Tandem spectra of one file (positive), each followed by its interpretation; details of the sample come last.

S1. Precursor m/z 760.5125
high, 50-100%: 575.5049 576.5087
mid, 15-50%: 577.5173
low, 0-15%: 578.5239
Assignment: Lipid: PS 34:2 (C40H74NO10P, [M+H]+). Retention 622 s.
Annotated peaks: 575.5049 C37H67O4+

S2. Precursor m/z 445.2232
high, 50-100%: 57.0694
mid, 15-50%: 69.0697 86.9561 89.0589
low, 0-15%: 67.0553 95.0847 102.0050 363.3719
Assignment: The ion is C20H38NaO7S+. Likely class: Fatty Acyls. This ion alone may not settle the call. Retention 627 s.
Annotated peaks: 57.0694 C4H9+; 69.0697 C5H9+; 89.0589 C4H9O2+; 95.0847 C7H11+

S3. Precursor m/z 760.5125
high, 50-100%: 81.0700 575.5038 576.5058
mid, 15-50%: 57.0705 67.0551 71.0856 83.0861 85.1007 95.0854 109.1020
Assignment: Lipid: PS 34:2 (C40H74NO10P, [M+H]+). Retention 632 s.
Annotated peaks: 57.0705 C4H9+; 67.0551 C5H7+; 71.0856 C5H11+; 81.0700 C6H9+; 83.0861 C6H11+; 85.1007 C6H13+; 95.0854 C7H11+; 109.1020 C8H13+; 575.5038 C37H67O4+

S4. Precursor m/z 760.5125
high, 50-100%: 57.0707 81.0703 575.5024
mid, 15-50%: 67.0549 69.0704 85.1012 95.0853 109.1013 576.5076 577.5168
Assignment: phosphatidylserine; PS 34:2; C40H74NO10P; [M+H]+. Only the total of carbons and double bonds is known. Retention 634 s.
Annotated peaks: 57.0707 C4H9+; 67.0549 C5H7+; 69.0704 C5H9+; 81.0703 C6H9+; 85.1012 C6H13+; 95.0853 C7H11+; 109.1013 C8H13+; 575.5024 C37H67O4+

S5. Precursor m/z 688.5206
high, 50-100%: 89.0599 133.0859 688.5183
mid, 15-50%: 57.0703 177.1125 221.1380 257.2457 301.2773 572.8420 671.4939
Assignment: The ion is C34H74NO12+. Likely class: Organooxygen compounds. Retention 641 s.
Annotated peaks: 57.0703 C4H9+; 89.0599 C4H9O2+; 133.0859 C6H13O3+; 177.1125 C8H17O4+; 221.1380 C10H21O5+; 301.2773 C21H35N+•; 671.4939 C34H71O12+ (loss of NH3); 688.5183 C34H74NO12+ precursor

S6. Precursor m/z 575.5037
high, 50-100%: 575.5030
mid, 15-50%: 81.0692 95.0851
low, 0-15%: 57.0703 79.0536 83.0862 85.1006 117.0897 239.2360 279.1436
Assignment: The ion is C37H67O4+. Likely class: Glycerolipids. Retention 644 s.
Annotated peaks: 57.0703 C4H9+; 79.0536 C6H7+; 81.0692 C6H9+; 83.0862 C6H11+; 85.1006 C6H13+; 95.0851 C7H11+; 575.5030 C37H67O4+ precursor

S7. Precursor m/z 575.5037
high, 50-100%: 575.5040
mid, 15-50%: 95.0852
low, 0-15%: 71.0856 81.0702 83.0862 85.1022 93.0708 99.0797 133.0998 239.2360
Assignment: The ion is C37H67O4+. Retention 653 s.
Annotated peaks: 71.0856 C5H11+; 81.0702 C6H9+; 83.0862 C6H11+; 85.1022 C6H13+; 93.0708 C7H9+; 95.0852 C7H11+; 99.0797 C6H11O+; 575.5040 C37H67O4+ precursor

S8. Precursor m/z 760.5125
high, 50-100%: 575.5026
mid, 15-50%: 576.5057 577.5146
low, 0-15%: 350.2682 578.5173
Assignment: Level 3: PS 34:2 | C40H74NO10P | [M+H]+. Retention 658 s.
Annotated peaks: 350.2682 C21H36NO3+; 575.5026 C37H67O4+

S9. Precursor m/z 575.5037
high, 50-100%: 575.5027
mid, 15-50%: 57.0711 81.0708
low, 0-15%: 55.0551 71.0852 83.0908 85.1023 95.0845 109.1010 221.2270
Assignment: The ion is C37H67O4+. Likely class: Glycerolipids. Retention 673 s.
Annotated peaks: 55.0551 C4H7+; 71.0852 C5H11+; 81.0708 C6H9+; 109.1010 C8H13+; 221.2270 C16H29+; 575.5027 C37H67O4+ precursor

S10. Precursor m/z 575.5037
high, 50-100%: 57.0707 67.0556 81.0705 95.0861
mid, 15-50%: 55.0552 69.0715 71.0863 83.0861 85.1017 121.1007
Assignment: Ion C37H67O4+, likely [M+H-H2O]+ of C37H68O5; structure open. Likely class: Glycerolipids. Retention 674 s.
Annotated peaks: 55.0552 C4H7+; 57.0707 C4H9+; 71.0863 C5H11+; 81.0705 C6H9+; 83.0861 C6H11+; 85.1017 C6H13+; 95.0861 C7H11+; 121.1007 C9H13+

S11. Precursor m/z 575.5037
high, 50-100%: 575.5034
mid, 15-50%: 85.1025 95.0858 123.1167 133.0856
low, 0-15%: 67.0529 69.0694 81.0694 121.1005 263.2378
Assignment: The ion is C37H67O4+. Retention 676 s.
Annotated peaks: 69.0694 C5H9+; 81.0694 C6H9+; 95.0858 C7H11+; 121.1005 C9H13+; 123.1167 C9H15+; 263.2378 C18H31O+; 575.5034 C37H67O4+ precursor

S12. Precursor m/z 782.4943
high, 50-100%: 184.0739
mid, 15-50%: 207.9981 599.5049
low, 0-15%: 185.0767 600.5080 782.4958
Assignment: The ion is C40H74NNaO10P+. Likely class: Glycerophospholipids. This ion alone may not settle the call. Retention 677 s.
Annotated peaks: 207.9981 C3H8NNaO6P+; 599.5049 C39H67O4+; 782.4958 C40H74NNaO10P+ precursor

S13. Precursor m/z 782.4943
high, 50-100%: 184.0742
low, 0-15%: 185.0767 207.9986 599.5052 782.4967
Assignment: The ion is C40H74NNaO10P+. Likely class: Glycerophospholipids. This ion alone may not settle the call. Retention 679 s.
Annotated peaks: 207.9986 C3H8NNaO6P+; 599.5052 C39H67O4+; 782.4967 C40H74NNaO10P+ precursor

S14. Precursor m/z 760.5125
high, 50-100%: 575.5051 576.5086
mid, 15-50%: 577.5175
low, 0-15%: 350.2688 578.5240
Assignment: Level 3: PS 34:2 | C40H74NO10P | [M+H]+. Retention 680 s.
Annotated peaks: 350.2688 C21H36NO3+; 575.5051 C37H67O4+

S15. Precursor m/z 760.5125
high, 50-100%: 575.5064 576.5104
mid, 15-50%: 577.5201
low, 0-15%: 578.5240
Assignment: PS 34:2, C40H74NO10P, [M+H]+; phosphatidylserine by its class-specific fragments. Retention 698 s.
Annotated peaks: 576.5104 C33H71NO4P+; 577.5201 C37H69O4+

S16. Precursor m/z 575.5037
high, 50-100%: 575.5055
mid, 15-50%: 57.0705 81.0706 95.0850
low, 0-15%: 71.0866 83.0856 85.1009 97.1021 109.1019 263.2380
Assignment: The ion is C37H67O4+. Retention 700 s.
Annotated peaks: 57.0705 C4H9+; 71.0866 C5H11+; 81.0706 C6H9+; 83.0856 C6H11+; 85.1009 C6H13+; 95.0850 C7H11+; 97.1021 C7H13+; 109.1019 C8H13+; 263.2380 C18H31O+; 575.5055 C37H67O4+ precursor

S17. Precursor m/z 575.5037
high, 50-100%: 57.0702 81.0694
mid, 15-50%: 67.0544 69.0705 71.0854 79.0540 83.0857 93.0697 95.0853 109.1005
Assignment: The ion is C37H67O4+. Likely class: Glycerolipids. Retention 700 s.
Annotated peaks: 57.0702 C4H9+; 67.0544 C5H7+; 69.0705 C5H9+; 71.0854 C5H11+; 79.0540 C6H7+; 81.0694 C6H9+; 83.0857 C6H11+; 93.0697 C7H9+; 95.0853 C7H11+; 109.1005 C8H13+

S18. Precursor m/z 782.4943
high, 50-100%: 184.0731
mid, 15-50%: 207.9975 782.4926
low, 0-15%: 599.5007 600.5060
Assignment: The ion is C40H74NNaO10P+. Likely class: Glycerophospholipids. This ion alone may not settle the call. Retention 711 s.
Annotated peaks: 207.9975 C3H8NNaO6P+; 599.5007 C37H68NaO4+; 782.4926 C40H74NNaO10P+ precursor

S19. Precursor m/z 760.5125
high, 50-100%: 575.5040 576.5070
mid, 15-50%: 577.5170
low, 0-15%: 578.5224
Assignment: Fragments are those of a phosphatidylserine. Mass fits PS 34:2, C40H74NO10P, as [M+H]+. Retention 713 s.
Annotated peaks: 575.5040 C37H67O4+

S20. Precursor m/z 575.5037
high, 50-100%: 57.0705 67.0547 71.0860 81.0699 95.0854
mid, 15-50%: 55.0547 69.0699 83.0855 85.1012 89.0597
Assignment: Ion C37H67O4+, likely [M+H-H2O]+ of C37H68O5; structure open. Likely class: Glycerolipids. Retention 722 s.
Annotated peaks: 55.0547 C4H7+; 57.0705 C4H9+; 67.0547 C5H7+; 69.0699 C5H9+; 71.0860 C5H11+; 81.0699 C6H9+; 83.0855 C6H11+; 85.1012 C6H13+; 95.0854 C7H11+

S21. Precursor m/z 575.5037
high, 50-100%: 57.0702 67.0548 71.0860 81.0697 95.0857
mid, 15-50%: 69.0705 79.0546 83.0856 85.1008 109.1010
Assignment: Ion C37H67O4+, likely [M+H-H2O]+ of C37H68O5; structure open. Likely class: Glycerolipids. Retention 731 s.
Annotated peaks: 57.0702 C4H9+; 67.0548 C5H7+; 69.0705 C5H9+; 71.0860 C5H11+; 79.0546 C6H7+; 81.0697 C6H9+; 83.0856 C6H11+; 85.1008 C6H13+; 95.0857 C7H11+; 109.1010 C8H13+

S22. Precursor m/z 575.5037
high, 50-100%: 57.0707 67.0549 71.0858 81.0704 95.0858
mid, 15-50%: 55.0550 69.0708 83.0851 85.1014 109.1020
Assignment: Ion C37H67O4+, likely [M+H-H2O]+ of C37H68O5; structure open. Likely class: Glycerolipids. Retention 751 s.
Annotated peaks: 55.0550 C4H7+; 57.0707 C4H9+; 67.0549 C5H7+; 69.0708 C5H9+; 71.0858 C5H11+; 81.0704 C6H9+; 83.0851 C6H11+; 85.1014 C6H13+; 95.0858 C7H11+; 109.1020 C8H13+

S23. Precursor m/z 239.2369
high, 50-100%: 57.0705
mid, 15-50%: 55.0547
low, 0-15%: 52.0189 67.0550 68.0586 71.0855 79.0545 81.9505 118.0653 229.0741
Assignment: The ion is C16H31O+. Retention 753 s.
Annotated peaks: 55.0547 C4H7+; 57.0705 C4H9+; 67.0550 C5H7+; 71.0855 C5H11+; 79.0545 C6H7+

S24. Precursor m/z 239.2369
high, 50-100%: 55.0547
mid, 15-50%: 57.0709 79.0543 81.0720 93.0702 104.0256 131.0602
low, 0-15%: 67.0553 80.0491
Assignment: The ion is C16H31O+. Retention 753 s.
Chance of each structure for C16H30O [M+H]+: hexadec-6-enal, CCCCCCCCCC=CCCCCC=O (0.07); something else (0.93)
Annotated peaks: 55.0547 C4H7+; 57.0709 C4H9+; 79.0543 C6H7+; 93.0702 C7H9+

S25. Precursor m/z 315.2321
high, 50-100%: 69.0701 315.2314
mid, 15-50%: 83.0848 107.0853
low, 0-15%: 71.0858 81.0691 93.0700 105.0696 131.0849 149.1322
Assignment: The ion is C21H31O2+. Retention 756 s.
Annotated peaks: 69.0701 C5H9+; 71.0858 C5H11+; 81.0691 C6H9+; 83.0848 C6H11+; 93.0700 C7H9+; 105.0696 C8H9+; 107.0853 C8H11+; 131.0849 C10H11+; 149.1322 C11H17+; 315.2314 C21H31O2+ precursor

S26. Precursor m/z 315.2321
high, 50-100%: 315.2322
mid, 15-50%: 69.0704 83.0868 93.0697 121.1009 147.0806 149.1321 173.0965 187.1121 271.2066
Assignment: The ion is C21H31O2+. Retention 764 s.
Annotated peaks: 69.0704 C5H9+; 93.0697 C7H9+; 121.1009 C9H13+; 147.0806 C10H11O+; 149.1321 C11H17+; 173.0965 C12H13O+; 187.1121 C13H15O+; 271.2066 C19H27O+ (loss of C2H4O); 315.2322 C21H31O2+ precursor

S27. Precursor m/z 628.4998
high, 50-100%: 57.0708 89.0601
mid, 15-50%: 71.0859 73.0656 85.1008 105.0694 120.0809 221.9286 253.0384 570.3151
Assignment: The ion is C32H70NO10+. Likely class: Organooxygen compounds. Retention 766 s.
Annotated peaks: 57.0708 C4H9+; 71.0859 C5H11+; 73.0656 C4H9O+; 85.1008 C6H13+; 89.0601 C4H9O2+; 105.0694 C8H9+

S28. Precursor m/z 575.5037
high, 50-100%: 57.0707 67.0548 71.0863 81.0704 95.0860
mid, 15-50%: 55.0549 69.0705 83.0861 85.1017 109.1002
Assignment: Ion C37H67O4+, likely [M+H-H2O]+ of C37H68O5; structure open. Likely class: Glycerolipids. Retention 770 s.
Annotated peaks: 55.0549 C4H7+; 57.0707 C4H9+; 67.0548 C5H7+; 69.0705 C5H9+; 71.0863 C5H11+; 81.0704 C6H9+; 83.0861 C6H11+; 85.1017 C6H13+; 95.0860 C7H11+

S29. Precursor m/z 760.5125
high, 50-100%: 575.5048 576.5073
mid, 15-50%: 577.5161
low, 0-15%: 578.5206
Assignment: Level 3: PS 34:2 | C40H74NO10P | [M+H]+. Retention 777 s.
Annotated peaks: 575.5048 C37H67O4+

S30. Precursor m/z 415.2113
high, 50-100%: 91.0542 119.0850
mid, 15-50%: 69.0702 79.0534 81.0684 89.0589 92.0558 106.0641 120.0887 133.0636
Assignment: The ion is C24H31O6+. Retention 789 s.
Annotated peaks: 69.0702 C5H9+; 79.0534 C6H7+; 91.0542 C7H7+; 119.0850 C9H11+

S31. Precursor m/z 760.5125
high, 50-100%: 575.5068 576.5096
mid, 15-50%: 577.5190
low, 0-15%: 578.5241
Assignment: phosphatidylserine; PS 34:2; C40H74NO10P; [M+H]+. Only the total of carbons and double bonds is known. Retention 789 s.
Annotated peaks: 577.5190 C37H69O4+

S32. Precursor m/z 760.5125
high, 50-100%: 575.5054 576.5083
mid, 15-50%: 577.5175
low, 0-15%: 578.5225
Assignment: Level 3: PS 34:2 | C40H74NO10P | [M+H]+. Retention 791 s.
Annotated peaks: 575.5054 C37H67O4+

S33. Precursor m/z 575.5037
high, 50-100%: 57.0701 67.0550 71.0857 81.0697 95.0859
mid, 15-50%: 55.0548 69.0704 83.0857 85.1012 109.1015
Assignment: Ion C37H67O4+, likely [M+H-H2O]+ of C37H68O5; structure open. Likely class: Glycerolipids. Retention 791 s.
Annotated peaks: 55.0548 C4H7+; 57.0701 C4H9+; 67.0550 C5H7+; 69.0704 C5H9+; 71.0857 C5H11+; 81.0697 C6H9+; 83.0857 C6H11+; 85.1012 C6H13+; 95.0859 C7H11+; 109.1015 C8H13+

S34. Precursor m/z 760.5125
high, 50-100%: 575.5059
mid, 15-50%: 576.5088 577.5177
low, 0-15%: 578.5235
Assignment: [M+H]+ of PS 34:2, C40H74NO10P (rule-based lipid annotation). Retention 793 s.
Annotated peaks: 577.5177 C37H69O4+

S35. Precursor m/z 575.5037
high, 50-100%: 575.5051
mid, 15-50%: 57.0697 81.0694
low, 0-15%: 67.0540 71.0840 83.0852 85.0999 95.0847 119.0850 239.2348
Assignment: Ion C37H67O4+, likely [M+H-H2O]+ of C37H68O5; structure open. Likely class: Glycerolipids. Retention 802 s.
Annotated peaks: 57.0697 C4H9+; 67.0540 C5H7+; 81.0694 C6H9+; 83.0852 C6H11+; 95.0847 C7H11+; 119.0850 C9H11+; 575.5051 C37H67O4+ precursor

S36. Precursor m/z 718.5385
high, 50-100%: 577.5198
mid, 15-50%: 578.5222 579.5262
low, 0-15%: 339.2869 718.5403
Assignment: The ion is C39H77NO8P+. Likely class: Glycerophospholipids. Retention 807 s.
Annotated peaks: 577.5198 C37H69O4+; 718.5403 C39H77NO8P+ precursor

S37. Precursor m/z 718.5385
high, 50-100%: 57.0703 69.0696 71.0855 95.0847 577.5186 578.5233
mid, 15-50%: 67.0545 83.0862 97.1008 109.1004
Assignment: phosphatidylethanolamine; PE 34:1; C39H76NO8P; [M+H]+. Retention 807 s.
Annotated peaks: 57.0703 C4H9+; 67.0545 C5H7+; 69.0696 C5H9+; 71.0855 C5H11+; 83.0862 C6H11+; 95.0847 C7H11+; 97.1008 C7H13+; 109.1004 C8H13+; 577.5186 C37H69O4+

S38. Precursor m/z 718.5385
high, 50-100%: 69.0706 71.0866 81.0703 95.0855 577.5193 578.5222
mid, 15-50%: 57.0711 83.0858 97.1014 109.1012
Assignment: phosphatidylethanolamine; PE 34:1; C39H76NO8P; [M+H]+. Retention 809 s.
Annotated peaks: 69.0706 C5H9+; 81.0703 C6H9+; 83.0858 C6H11+; 95.0855 C7H11+; 97.1014 C7H13+; 109.1012 C8H13+; 577.5193 C37H69O4+

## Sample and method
Sample origin: Tolypocladium inflatum
Acquired on: 6545 Q-TOF LC/MS
Preparation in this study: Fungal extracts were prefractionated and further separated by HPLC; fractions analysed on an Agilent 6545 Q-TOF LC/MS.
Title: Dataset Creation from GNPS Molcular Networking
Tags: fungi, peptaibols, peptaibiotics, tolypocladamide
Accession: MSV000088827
